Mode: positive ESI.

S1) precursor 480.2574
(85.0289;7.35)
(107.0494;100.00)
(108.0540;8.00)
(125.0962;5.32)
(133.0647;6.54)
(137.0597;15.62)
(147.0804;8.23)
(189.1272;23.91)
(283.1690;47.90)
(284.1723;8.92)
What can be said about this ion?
Level 3: C25H34O8 | [M+NH4]+ | 2-[1,7-bis(4-hydroxyphenyl)heptan-3-yloxy]-6-(hydroxymethyl)oxane-3,4,5-triol or isomer | OCC1OC(OC(CCCCc2ccc(O)cc2)CCc2ccc(O)cc2)C(O)C(O)C1O. (Phenylpropanoids and polyketides > Diarylheptanoids). Retention time: 203 s.
Peak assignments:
  m/z 85.0289 C4H5O2+
  m/z 107.0494 C7H7O+
  m/z 133.0647 C9H9O+
  m/z 147.0804 C10H11O+
  m/z 189.1272 C13H17O+
  m/z 283.1690 C19H23O2+ (C6H15NO6 lost)

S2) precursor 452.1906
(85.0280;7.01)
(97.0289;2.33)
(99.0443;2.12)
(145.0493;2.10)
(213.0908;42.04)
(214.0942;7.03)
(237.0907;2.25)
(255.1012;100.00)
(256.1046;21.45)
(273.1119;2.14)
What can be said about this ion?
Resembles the [M+NH4]+ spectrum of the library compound (COc1c(CCC(=O)O)cccc1OC1OC(CO)C(O)C(O)C1O, m/z 376.1602); the precursor differs by +C6H4. That gives C22H26O9 ([M+NH4]+). The link is tentative. Retention time: 181 s.
Peak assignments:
  m/z 85.0280 C4H5O2+
  m/z 97.0289 C5H5O2+
  m/z 145.0493 C6H9O4+
  m/z 213.0908 C14H13O2+
  m/z 255.1012 C16H15O3+ (C6H15NO6 lost)
  m/z 273.1119 C16H17O4+ (C6H13NO5 lost)

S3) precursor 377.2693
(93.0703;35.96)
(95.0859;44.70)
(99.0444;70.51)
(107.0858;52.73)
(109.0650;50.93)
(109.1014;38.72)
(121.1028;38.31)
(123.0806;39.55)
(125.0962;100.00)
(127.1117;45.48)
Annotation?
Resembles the [M+H]+ spectrum of 5-(1,2,4a,5-tetramethyl-7-oxo-3,4,8,8a-tetrahydro-2H-naphthalen-1-yl)-3-methylpentanoic acid (CC1=CC(=O)CC2C1(C)CCC(C)C2(C)CCC(C)CC(=O)O, m/z 321.2424); the precursor differs by +C3H4O. Formula C23H36O4, [M+H]+. The link is tentative. Retention time: 222 s.
Peak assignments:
  m/z 93.0703 C7H9+
  m/z 95.0859 C7H11+
  m/z 99.0444 C5H7O2+
  m/z 107.0858 C8H11+
  m/z 109.0650 C7H9O+
  m/z 109.1014 C8H13+

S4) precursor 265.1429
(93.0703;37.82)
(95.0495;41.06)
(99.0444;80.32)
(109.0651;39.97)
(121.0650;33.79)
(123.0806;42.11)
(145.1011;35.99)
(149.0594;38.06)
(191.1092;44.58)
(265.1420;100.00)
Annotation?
The ion is C15H21O4+. Retention time: 187 s.
Peak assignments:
  m/z 93.0703 C7H9+ (C8H12O4 lost)
  m/z 95.0495 C6H7O+ (C9H14O3 lost)
  m/z 99.0444 C5H7O2+ (C10H14O2 lost)
  m/z 109.0651 C7H9O+ (C8H12O3 lost)
  m/z 121.0650 C8H9O+ (C7H12O3 lost)
  m/z 145.1011 C11H13+ (C4H8O4 lost)
  m/z 149.0594 C9H9O2+ (C6H12O2 lost)
  m/z 265.1420 precursor

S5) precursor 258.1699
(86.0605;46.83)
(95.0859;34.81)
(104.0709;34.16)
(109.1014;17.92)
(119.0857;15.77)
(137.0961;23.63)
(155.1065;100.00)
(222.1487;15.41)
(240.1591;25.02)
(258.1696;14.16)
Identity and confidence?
Likely formula C13H23NO4 ([M+H]+, ion C13H24NO4+). Retention time: 188 s.
Peak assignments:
  m/z 86.0605 C4H8NO+ (C9H16O3 lost)
  m/z 95.0859 C7H11+ (C6H13NO4 lost)
  m/z 104.0709 C4H10NO2+ (C9H14O2 lost)
  m/z 109.1014 C8H13+ (C5H11NO4 lost)
  m/z 119.0857 C9H11+ (C4H13NO4 lost)
  m/z 137.0961 C9H13O+ (C4H11NO3 lost)
  m/z 155.1065 C9H15O2+ (C4H9NO2 lost)
  m/z 222.1487 C13H20NO2+ (2 H2O lost)
  m/z 240.1591 C13H22NO3+ (H2O lost)
  m/z 258.1696 precursor

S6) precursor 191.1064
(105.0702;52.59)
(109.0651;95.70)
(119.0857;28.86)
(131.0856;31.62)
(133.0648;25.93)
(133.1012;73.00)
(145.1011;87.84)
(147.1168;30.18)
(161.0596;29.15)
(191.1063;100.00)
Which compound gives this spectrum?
The ion is C12H15O2+. Retention time: 185 s.
Peak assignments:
  m/z 105.0702 C8H9+ (C4H6O2 lost)
  m/z 109.0651 C7H9O+ (C5H6O lost)
  m/z 119.0857 C9H11+ (C3H4O2 lost)
  m/z 131.0856 C10H11+ (C2H4O2 lost)
  m/z 133.0648 C9H9O+ (C3H6O lost)
  m/z 145.1011 C11H13+ (CH2O2 lost)
  m/z 147.1168 C11H15+ (CO2 lost)
  m/z 161.0596 C10H9O2+ (C2H6 lost)
  m/z 191.1063 precursor

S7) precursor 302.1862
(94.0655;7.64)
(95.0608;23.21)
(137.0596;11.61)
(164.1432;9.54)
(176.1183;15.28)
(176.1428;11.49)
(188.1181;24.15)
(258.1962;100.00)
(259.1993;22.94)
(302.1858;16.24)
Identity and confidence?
C17H24N3O2+ fits the precursor and fragments; [M+H]+ of C17H23N3O2. Structure not assigned. Retention time: 196 s.
Peak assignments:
  m/z 94.0655 C6H8N+
  m/z 95.0608 C5H7N2+
  m/z 137.0596 C8H9O2+ (C9H15N3 lost)
  m/z 164.1432 C11H18N+ (C6H6N2O2 lost)
  m/z 176.1183 C10H14N3+ (C7H10O2 lost)
  m/z 176.1428 C12H18N+ (C5H6N2O2 lost)
  m/z 188.1181 C11H14N3+ (C6H10O2 lost)
  m/z 258.1962 C16H24N3+ (CO2 lost)
  m/z 302.1858 precursor

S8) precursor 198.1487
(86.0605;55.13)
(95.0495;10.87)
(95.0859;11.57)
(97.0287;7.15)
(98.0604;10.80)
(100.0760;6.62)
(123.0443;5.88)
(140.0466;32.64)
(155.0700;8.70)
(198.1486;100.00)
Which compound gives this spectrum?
The ion is C11H20NO2+. Retention time: 203 s.
Peak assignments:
  m/z 86.0605 C4H8NO+ (C7H12O lost)
  m/z 95.0495 C6H7O+ (C5H13NO lost)
  m/z 95.0859 C7H11+ (C4H9NO2 lost)
  m/z 97.0287 C5H5O2+ (C6H15N lost)
  m/z 98.0604 C5H8NO+ (C6H12O lost)
  m/z 100.0760 C5H10NO+ (C6H10O lost)
  m/z 198.1486 precursor

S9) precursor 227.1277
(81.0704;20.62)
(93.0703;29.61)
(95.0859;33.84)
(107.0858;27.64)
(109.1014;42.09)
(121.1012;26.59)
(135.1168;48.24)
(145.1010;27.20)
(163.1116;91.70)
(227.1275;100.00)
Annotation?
The ion is C12H19O4+. Retention time: 206 s.
Peak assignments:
  m/z 81.0704 C6H9+ (C6H10O4 lost)
  m/z 93.0703 C7H9+ (C5H10O4 lost)
  m/z 95.0859 C7H11+ (C5H8O4 lost)
  m/z 107.0858 C8H11+ (C4H8O4 lost)
  m/z 109.1014 C8H13+ (C4H6O4 lost)
  m/z 135.1168 C10H15+ (C2H4O4 lost)
  m/z 145.1010 C11H13+ (CH6O4 lost)
  m/z 163.1116 C11H15O+ (CH2O2 + H2O lost)
  m/z 227.1275 precursor

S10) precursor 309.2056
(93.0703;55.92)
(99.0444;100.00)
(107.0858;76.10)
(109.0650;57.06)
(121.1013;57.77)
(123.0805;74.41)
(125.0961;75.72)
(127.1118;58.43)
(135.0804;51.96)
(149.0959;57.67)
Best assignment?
The ion is C18H29O4+. Retention time: 189 s.
Peak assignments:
  m/z 93.0703 C7H9+
  m/z 99.0444 C5H7O2+
  m/z 107.0858 C8H11+
  m/z 109.0650 C7H9O+
  m/z 127.1118 C8H15O+ (C10H14O3 lost)

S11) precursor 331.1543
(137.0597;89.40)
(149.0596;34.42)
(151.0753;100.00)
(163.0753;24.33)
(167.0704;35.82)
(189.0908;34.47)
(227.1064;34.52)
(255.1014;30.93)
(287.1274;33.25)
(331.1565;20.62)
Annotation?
Likely formula C19H22O5 ([M+H]+, ion C19H23O5+). Retention time: 184 s.
Peak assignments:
  m/z 137.0597 C8H9O2+ (C11H14O3 lost)
  m/z 149.0596 C9H9O2+ (C10H14O3 lost)
  m/z 151.0753 C9H11O2+ (C10H12O3 lost)
  m/z 163.0753 C10H11O2+ (C9H12O3 lost)
  m/z 167.0704 C9H11O3+ (C10H12O2 lost)
  m/z 189.0908 C12H13O2+ (C7H10O3 lost)
  m/z 227.1064 C15H15O2+ (C4H8O3 lost)
  m/z 255.1014 C16H15O3+ (C3H8O2 lost)
  m/z 287.1274 C17H19O4+ (C2H4O lost)
  m/z 331.1565 precursor

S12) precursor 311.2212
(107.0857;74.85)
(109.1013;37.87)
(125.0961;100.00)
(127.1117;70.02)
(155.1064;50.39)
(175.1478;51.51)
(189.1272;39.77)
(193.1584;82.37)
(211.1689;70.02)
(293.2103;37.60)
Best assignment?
The ion is C18H31O4+. Retention time: 201 s.
Peak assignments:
  m/z 107.0857 C8H11+
  m/z 109.1013 C8H13+
  m/z 127.1117 C8H15O+ (C10H16O3 lost)
  m/z 155.1064 C9H15O2+ (C9H16O2 lost)
  m/z 175.1478 C13H19+ (C5H12O4 lost)
  m/z 193.1584 C13H21O+ (C5H10O3 lost)
  m/z 211.1689 C13H23O2+ (C5H8O2 lost)
  m/z 293.2103 C18H29O3+ (H2O lost)

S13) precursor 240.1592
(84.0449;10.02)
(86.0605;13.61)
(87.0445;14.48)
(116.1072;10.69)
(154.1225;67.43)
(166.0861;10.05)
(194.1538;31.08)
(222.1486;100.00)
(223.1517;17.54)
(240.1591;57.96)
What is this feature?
The ion is C13H22NO3+. Retention time: 189 s.
Peak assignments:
  m/z 84.0449 C4H6NO+ (C9H16O2 lost)
  m/z 86.0605 C4H8NO+ (C9H14O2 lost)
  m/z 87.0445 C4H7O2+ (C9H15NO lost)
  m/z 116.1072 C6H14NO+ (C7H8O2 lost)
  m/z 154.1225 C9H16NO+ (C4H6O2 lost)
  m/z 166.0861 C9H12NO2+ (C4H10O lost)
  m/z 194.1538 C12H20NO+ (CH2O2 lost)
  m/z 222.1486 C13H20NO2+ (H2O lost)
  m/z 240.1591 precursor

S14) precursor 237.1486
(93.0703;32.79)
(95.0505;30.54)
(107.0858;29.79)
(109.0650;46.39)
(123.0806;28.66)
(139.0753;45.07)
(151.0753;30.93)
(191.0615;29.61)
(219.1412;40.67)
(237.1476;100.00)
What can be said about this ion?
The ion is C14H21O3+. Retention time: 190 s.
Peak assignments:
  m/z 93.0703 C7H9+ (C7H12O3 lost)
  m/z 107.0858 C8H11+ (C6H10O3 lost)
  m/z 109.0650 C7H9O+ (C7H12O2 lost)
  m/z 139.0753 C8H11O2+ (C6H10O lost)
  m/z 151.0753 C9H11O2+ (C5H10O lost)
  m/z 237.1476 precursor

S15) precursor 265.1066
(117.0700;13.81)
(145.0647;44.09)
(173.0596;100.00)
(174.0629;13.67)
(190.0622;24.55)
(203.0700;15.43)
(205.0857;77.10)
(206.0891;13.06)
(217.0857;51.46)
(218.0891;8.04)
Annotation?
The ion is C14H17O5+. Retention time: 199 s.
Peak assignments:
  m/z 117.0700 C9H9+ (C5H8O5 lost)
  m/z 145.0647 C10H9O+ (C4H8O4 lost)
  m/z 173.0596 C11H9O2+ (C3H8O3 lost)
  m/z 190.0622 C11H10O3+•
  m/z 203.0700 C12H11O3+ (C2H6O2 lost)
  m/z 205.0857 C12H13O3+ (C2H4O2 lost)
  m/z 217.0857 C13H13O3+ (CH4O2 lost)

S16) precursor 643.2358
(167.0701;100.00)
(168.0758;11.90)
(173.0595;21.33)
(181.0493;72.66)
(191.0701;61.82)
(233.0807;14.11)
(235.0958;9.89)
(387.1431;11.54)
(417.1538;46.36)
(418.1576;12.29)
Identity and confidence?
Likely formula C33H38O13 ([M+H]+, ion C33H39O13+). Class: Furanoid lignans. Retention time: 220 s.
Peak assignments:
  m/z 167.0701 C9H11O3+
  m/z 173.0595 C11H9O2+
  m/z 181.0493 C9H9O4+
  m/z 191.0701 C11H11O3+
  m/z 233.0807 C13H13O4+
  m/z 235.0958 C13H15O4+
  m/z 387.1431 C21H23O7+
  m/z 417.1538 C22H25O8+

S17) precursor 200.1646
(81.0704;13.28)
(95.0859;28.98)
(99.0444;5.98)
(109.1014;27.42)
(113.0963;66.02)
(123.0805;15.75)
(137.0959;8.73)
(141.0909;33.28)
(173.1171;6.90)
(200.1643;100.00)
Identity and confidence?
The ion is C11H22NO2+. Retention time: 184 s.
Peak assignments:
  m/z 81.0704 C6H9+ (C5H13NO2 lost)
  m/z 95.0859 C7H11+ (C4H11NO2 lost)
  m/z 99.0444 C5H7O2+ (C6H15N lost)
  m/z 109.1014 C8H13+ (C3H9NO2 lost)
  m/z 113.0963 C7H13O+ (C4H9NO lost)
  m/z 137.0959 C9H13O+ (C2H9NO lost)
  m/z 141.0909 C8H13O2+ (C3H9N lost)
  m/z 200.1643 precursor

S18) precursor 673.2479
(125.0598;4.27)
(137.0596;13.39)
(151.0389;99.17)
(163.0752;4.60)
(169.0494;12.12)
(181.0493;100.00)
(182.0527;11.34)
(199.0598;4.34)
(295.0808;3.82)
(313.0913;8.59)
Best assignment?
The ion is C34H41O14+. Retention time: 190 s.
Peak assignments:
  m/z 125.0598 C7H9O2+
  m/z 137.0596 C8H9O2+
  m/z 151.0389 C8H7O3+
  m/z 163.0752 C10H11O2+
  m/z 169.0494 C8H9O4+
  m/z 181.0493 C9H9O4+
  m/z 199.0598 C9H11O5+
  m/z 313.0913 C14H17O8+

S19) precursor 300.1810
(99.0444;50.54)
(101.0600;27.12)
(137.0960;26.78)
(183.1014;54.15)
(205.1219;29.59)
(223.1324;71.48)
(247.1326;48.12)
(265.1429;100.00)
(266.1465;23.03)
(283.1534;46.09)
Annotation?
Likely formula C15H22O5 ([M+NH4]+, ion C15H26NO5+). Retention time: 186 s.
Peak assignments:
  m/z 99.0444 C5H7O2+
  m/z 101.0600 C5H9O2+ (C10H17NO3 lost)
  m/z 137.0960 C9H13O+ (C6H13NO4 lost)
  m/z 183.1014 C10H15O3+ (C5H11NO2 lost)
  m/z 205.1219 C13H17O2+ (C2H9NO3 lost)
  m/z 223.1324 C13H19O3+ (C2H7NO2 lost)
  m/z 247.1326 C15H19O3+ (2 H2O + NH3 lost)
  m/z 265.1429 C15H21O4+ (H2O + NH3 lost)
  m/z 283.1534 C15H23O5+ (NH3 lost)

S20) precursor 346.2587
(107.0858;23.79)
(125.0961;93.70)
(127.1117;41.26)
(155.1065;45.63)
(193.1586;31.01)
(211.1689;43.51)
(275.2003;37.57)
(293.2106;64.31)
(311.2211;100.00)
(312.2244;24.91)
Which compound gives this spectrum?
Likely formula C18H32O5 ([M+NH4]+, ion C18H36NO5+). Retention time: 207 s.
Peak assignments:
  m/z 107.0858 C8H11+
  m/z 127.1117 C8H15O+
  m/z 155.1065 C9H15O2+ (C9H21NO3 lost)
  m/z 211.1689 C13H23O2+ (C5H13NO3 lost)
  m/z 275.2003 C18H27O2+ (H9NO3 lost)
  m/z 293.2106 C18H29O3+ (2 H2O + NH3 lost)
  m/z 311.2211 C18H31O4+ (H2O + NH3 lost)

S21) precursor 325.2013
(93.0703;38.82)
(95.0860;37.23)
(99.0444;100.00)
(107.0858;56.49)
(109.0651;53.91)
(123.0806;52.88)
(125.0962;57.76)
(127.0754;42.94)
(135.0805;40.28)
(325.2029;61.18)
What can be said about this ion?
Unknown. Retention time: 185 s.

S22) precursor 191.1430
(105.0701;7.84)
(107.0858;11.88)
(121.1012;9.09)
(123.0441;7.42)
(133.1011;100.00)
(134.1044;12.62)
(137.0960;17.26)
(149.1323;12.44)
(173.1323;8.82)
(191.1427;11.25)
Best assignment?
The ion is C13H19O+. Retention time: 193 s.
Peak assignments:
  m/z 105.0701 C8H9+ (C5H10O lost)
  m/z 107.0858 C8H11+ (C5H8O lost)
  m/z 137.0960 C9H13O+ (C4H6 lost)
  m/z 149.1323 C11H17+ (C2H2O lost)
  m/z 173.1323 C13H17+ (H2O lost)
  m/z 191.1427 precursor

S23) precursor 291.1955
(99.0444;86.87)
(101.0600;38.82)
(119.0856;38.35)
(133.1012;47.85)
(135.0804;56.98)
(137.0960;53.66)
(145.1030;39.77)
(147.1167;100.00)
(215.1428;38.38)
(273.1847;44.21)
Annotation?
Likely formula C18H26O3 ([M+H]+, ion C18H27O3+). Retention time: 193 s.
Peak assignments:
  m/z 99.0444 C5H7O2+ (C13H20O lost)
  m/z 101.0600 C5H9O2+ (C13H18O lost)
  m/z 119.0856 C9H11+ (C9H16O3 lost)
  m/z 137.0960 C9H13O+ (C9H14O2 lost)
  m/z 147.1167 C11H15+ (C7H12O3 lost)
  m/z 215.1428 C15H19O+ (C3H8O2 lost)
  m/z 273.1847 C18H25O2+ (H2O lost)

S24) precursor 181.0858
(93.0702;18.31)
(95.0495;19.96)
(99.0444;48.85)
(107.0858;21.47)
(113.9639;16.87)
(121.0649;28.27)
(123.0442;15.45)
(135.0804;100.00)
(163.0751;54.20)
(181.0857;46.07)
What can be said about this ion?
The ion is C10H13O3+. Retention time: 214 s.
Peak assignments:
  m/z 93.0702 C7H9+ (C3H4O3 lost)
  m/z 95.0495 C6H7O+ (C4H6O2 lost)
  m/z 99.0444 C5H7O2+ (C5H6O lost)
  m/z 107.0858 C8H11+ (C2H2O3 lost)
  m/z 121.0649 C8H9O+ (C2H4O2 lost)
  m/z 123.0442 C7H7O2+ (C3H6O lost)
  m/z 163.0751 C10H11O2+ (H2O lost)
  m/z 181.0857 precursor

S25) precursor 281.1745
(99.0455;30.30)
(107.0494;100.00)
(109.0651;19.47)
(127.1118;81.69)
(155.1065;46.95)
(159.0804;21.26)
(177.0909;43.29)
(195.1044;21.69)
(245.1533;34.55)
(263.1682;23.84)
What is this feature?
Likely formula C16H24O4 ([M+H]+, ion C16H25O4+). Retention time: 206 s.
Peak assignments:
  m/z 107.0494 C7H7O+ (C9H18O3 lost)
  m/z 109.0651 C7H9O+ (C9H16O3 lost)
  m/z 127.1118 C8H15O+ (C8H10O3 lost)
  m/z 155.1065 C9H15O2+ (C7H10O2 lost)
  m/z 177.0909 C11H13O2+ (C5H12O2 lost)
  m/z 245.1533 C16H21O2+ (2 H2O lost)

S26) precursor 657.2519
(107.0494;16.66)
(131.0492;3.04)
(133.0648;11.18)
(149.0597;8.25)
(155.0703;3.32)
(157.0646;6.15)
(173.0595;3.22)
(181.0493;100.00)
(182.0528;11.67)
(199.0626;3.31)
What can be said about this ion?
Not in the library, but it fragments like a known compound (O=C(CCc1ccc(O)cc1)CC(CCc1ccc(O)cc1)OC1OC(COC(=O)C=Cc2ccc(O)cc2)C(O)C(O)C1O) offset by +34.0055 = +H2O2. That gives C34H40O13 ([M+H]+). Most simply two hydroxyls across a double bond, position undetermined. The link is tentative. Retention time: 203 s.
Peak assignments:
  m/z 107.0494 C7H7O+
  m/z 131.0492 C9H7O+
  m/z 133.0648 C9H9O+
  m/z 149.0597 C9H9O2+
  m/z 157.0646 C11H9O+
  m/z 173.0595 C11H9O2+
  m/z 181.0493 C9H9O4+

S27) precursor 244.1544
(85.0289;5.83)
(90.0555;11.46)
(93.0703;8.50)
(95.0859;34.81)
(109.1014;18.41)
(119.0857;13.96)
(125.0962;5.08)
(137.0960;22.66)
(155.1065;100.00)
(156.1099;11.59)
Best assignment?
The ion is C12H22NO4+. Retention time: 192 s.
Peak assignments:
  m/z 85.0289 C4H5O2+ (C8H17NO2 lost)
  m/z 90.0555 C3H8NO2+ (C9H14O2 lost)
  m/z 93.0703 C7H9+ (C5H13NO4 lost)
  m/z 95.0859 C7H11+ (C5H11NO4 lost)
  m/z 109.1014 C8H13+ (C4H9NO4 lost)
  m/z 119.0857 C9H11+ (C3H11NO4 lost)
  m/z 137.0960 C9H13O+ (C3H9NO3 lost)
  m/z 155.1065 C9H15O2+ (C3H7NO2 lost)

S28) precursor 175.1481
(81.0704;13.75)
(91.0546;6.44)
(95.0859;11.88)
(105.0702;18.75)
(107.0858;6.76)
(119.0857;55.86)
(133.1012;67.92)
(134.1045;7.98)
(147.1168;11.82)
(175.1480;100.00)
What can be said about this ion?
The ion is C13H19+. Retention time: 212 s.
Candidates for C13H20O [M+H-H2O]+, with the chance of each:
  2,5,5-trimethyl-1,3,6,7-tetrahydronaphthalen-2-ol, CC1(O)CC=C2C(=CCCC2(C)C)C1 (0.12)
  CC1=CC2=CC(O)CC(C)(C)C2CC1 (in silico) (0.03)
  something else (0.85)
Peak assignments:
  m/z 81.0704 C6H9+ (C7H10 lost)
  m/z 91.0546 C7H7+ (C6H12 lost)
  m/z 95.0859 C7H11+ (C6H8 lost)
  m/z 105.0702 C8H9+ (C5H10 lost)
  m/z 107.0858 C8H11+ (C5H8 lost)
  m/z 119.0857 C9H11+ (C4H8 lost)
  m/z 147.1168 C11H15+ (C2H4 lost)
  m/z 175.1480 precursor

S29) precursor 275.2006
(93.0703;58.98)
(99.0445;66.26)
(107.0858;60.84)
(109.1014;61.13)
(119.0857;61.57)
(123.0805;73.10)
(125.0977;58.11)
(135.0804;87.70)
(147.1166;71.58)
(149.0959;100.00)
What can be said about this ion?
No confident match or formula. Retention time: 183 s.

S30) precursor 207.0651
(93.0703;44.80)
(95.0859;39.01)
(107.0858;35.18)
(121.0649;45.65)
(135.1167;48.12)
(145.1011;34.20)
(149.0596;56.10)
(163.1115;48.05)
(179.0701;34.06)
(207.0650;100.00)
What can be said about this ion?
The ion is C11H11O4+. Retention time: 205 s.
Peak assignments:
  m/z 93.0703 C7H9+ (C4H2O4 lost)
  m/z 107.0858 C8H11+ (C3O4 lost)
  m/z 121.0649 C8H9O+ (C3H2O3 lost)
  m/z 149.0596 C9H9O2+ (C2H2O2 lost)
  m/z 179.0701 C10H11O3+ (CO lost)
  m/z 207.0650 precursor

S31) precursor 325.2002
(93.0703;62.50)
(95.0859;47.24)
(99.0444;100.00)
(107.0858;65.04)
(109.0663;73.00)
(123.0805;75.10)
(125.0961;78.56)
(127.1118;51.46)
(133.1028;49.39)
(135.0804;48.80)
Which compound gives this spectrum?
The ion is C18H29O5+. Retention time: 201 s.
Peak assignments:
  m/z 93.0703 C7H9+
  m/z 95.0859 C7H11+
  m/z 99.0444 C5H7O2+
  m/z 107.0858 C8H11+
  m/z 127.1118 C8H15O+ (C10H14O4 lost)

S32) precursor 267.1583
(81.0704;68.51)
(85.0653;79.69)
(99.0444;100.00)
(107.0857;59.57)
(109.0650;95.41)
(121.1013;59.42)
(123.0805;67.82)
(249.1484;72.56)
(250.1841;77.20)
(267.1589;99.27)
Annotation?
The ion is C15H23O4+. Retention time: 202 s.
Candidates, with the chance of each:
  CC1=COC2OC3(C)CCC4C(C)CCC1C24OO3 as [M+H]+ (0.14)
  Dihydroartemisinin, CC1CCC2C(C)C(O)OC3OC4(C)CCC1C32OO4 as [M+H-H2O]+ (0.09)
  CC1CCC2C(C)C(O)OC3OCC4(C)CC1C32OO4 as [M+H-H2O]+ (0.04)
  something else (0.73)
Peak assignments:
  m/z 81.0704 C6H9+ (C9H14O4 lost)
  m/z 85.0653 C5H9O+ (C10H14O3 lost)
  m/z 99.0444 C5H7O2+ (C10H16O2 lost)
  m/z 107.0857 C8H11+ (C7H12O4 lost)
  m/z 109.0650 C7H9O+ (C8H14O3 lost)
  m/z 249.1484 C15H21O3+ (H2O lost)
  m/z 267.1589 precursor

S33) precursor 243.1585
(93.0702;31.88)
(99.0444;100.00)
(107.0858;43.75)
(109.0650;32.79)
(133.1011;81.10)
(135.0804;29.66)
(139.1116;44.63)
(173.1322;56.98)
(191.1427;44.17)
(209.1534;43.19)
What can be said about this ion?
Likely formula C13H22O4 ([M+H]+, ion C13H23O4+). Retention time: 201 s.
Peak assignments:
  m/z 93.0702 C7H9+ (C6H14O4 lost)
  m/z 99.0444 C5H7O2+ (C8H16O2 lost)
  m/z 107.0858 C8H11+ (C5H12O4 lost)
  m/z 109.0650 C7H9O+ (C6H14O3 lost)
  m/z 139.1116 C9H15O+ (C4H8O3 lost)

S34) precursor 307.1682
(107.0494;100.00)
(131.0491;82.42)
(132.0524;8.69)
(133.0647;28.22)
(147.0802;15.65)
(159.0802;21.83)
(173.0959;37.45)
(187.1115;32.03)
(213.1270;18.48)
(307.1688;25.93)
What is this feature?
The ion is C21H23O2+. Retention time: 197 s.
Peak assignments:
  m/z 107.0494 C7H7O+
  m/z 131.0491 C9H7O+ (C12H16O lost)
  m/z 133.0647 C9H9O+ (C12H14O lost)
  m/z 147.0802 C10H11O+ (C11H12O lost)
  m/z 159.0802 C11H11O+ (C10H12O lost)
  m/z 173.0959 C12H13O+ (C9H10O lost)
  m/z 187.1115 C13H15O+ (C8H8O lost)
  m/z 213.1270 C15H17O+ (C6H6O lost)
  m/z 307.1688 precursor

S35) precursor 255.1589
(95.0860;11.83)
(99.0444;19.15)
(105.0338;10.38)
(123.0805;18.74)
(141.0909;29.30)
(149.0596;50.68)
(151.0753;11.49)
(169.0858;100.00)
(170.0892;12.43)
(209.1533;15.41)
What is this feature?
The ion is C14H23O4+. Retention time: 187 s.
Peak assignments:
  m/z 95.0860 C7H11+ (C7H12O4 lost)
  m/z 99.0444 C5H7O2+ (C9H16O2 lost)
  m/z 105.0338 C7H5O+ (C7H18O3 lost)
  m/z 141.0909 C8H13O2+ (C6H10O2 lost)
  m/z 151.0753 C9H11O2+ (C5H12O2 lost)
  m/z 169.0858 C9H13O3+ (C5H10O lost)
  m/z 209.1533 C13H21O2+ (CH2O2 lost)

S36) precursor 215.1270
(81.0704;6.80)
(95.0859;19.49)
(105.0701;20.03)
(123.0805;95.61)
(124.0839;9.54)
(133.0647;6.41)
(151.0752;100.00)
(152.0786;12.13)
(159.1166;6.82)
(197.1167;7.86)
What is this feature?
Likely formula C11H18O4 ([M+H]+, ion C11H19O4+). Retention time: 194 s.
Peak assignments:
  m/z 81.0704 C6H9+ (C5H10O4 lost)
  m/z 95.0859 C7H11+ (C4H8O4 lost)
  m/z 105.0701 C8H9+ (C3H10O4 lost)
  m/z 133.0647 C9H9O+ (C2H10O3 lost)
  m/z 151.0752 C9H11O2+ (C2H8O2 lost)
  m/z 197.1167 C11H17O3+ (H2O lost)

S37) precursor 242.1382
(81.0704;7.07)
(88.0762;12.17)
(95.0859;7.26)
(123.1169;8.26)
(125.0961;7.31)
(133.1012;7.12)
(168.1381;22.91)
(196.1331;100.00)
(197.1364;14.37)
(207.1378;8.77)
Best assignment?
Likely formula C12H19NO4 ([M+H]+, ion C12H20NO4+). Retention time: 181 s.
Candidates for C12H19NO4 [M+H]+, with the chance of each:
  CCC(C)(C)C(=O)C(=O)N1CCCC1C(=O)O (0.07)
  CCCCCCC(=O)N1C(=O)CCC1C(=O)O (in silico) (0.04)
  something else (0.89)
Peak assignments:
  m/z 81.0704 C6H9+ (C6H11NO4 lost)
  m/z 88.0762 C4H10NO+ (C8H10O3 lost)
  m/z 95.0859 C7H11+ (C5H9NO4 lost)
  m/z 123.1169 C9H15+ (C3H5NO4 lost)
  m/z 168.1381 C10H18NO+ (C2H2O3 lost)
  m/z 196.1331 C11H18NO2+ (CH2O2 lost)

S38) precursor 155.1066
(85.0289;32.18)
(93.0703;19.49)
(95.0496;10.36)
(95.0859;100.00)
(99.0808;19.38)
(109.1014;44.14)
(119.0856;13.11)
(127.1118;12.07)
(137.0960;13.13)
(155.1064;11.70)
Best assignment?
The ion is C9H15O2+. Retention time: 208 s.
Peak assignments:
  m/z 85.0289 C4H5O2+ (C5H10 lost)
  m/z 93.0703 C7H9+ (C2H6O2 lost)
  m/z 95.0496 C6H7O+ (C3H8O lost)
  m/z 95.0859 C7H11+ (C2H4O2 lost)
  m/z 99.0808 C6H11O+ (C3H4O lost)
  m/z 109.1014 C8H13+ (CH2O2 lost)
  m/z 119.0856 C9H11+ (2 H2O lost)
  m/z 127.1118 C8H15O+ (CO lost)
  m/z 137.0960 C9H13O+ (H2O lost)
  m/z 155.1064 precursor

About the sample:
Listed for the study as a whole: Homo sapiens, environmental samples
Acquired on: Orbitrap (Q-Exactive)
Preparation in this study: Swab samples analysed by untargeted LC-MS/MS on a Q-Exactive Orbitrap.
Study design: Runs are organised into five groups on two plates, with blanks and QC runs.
Material: swab
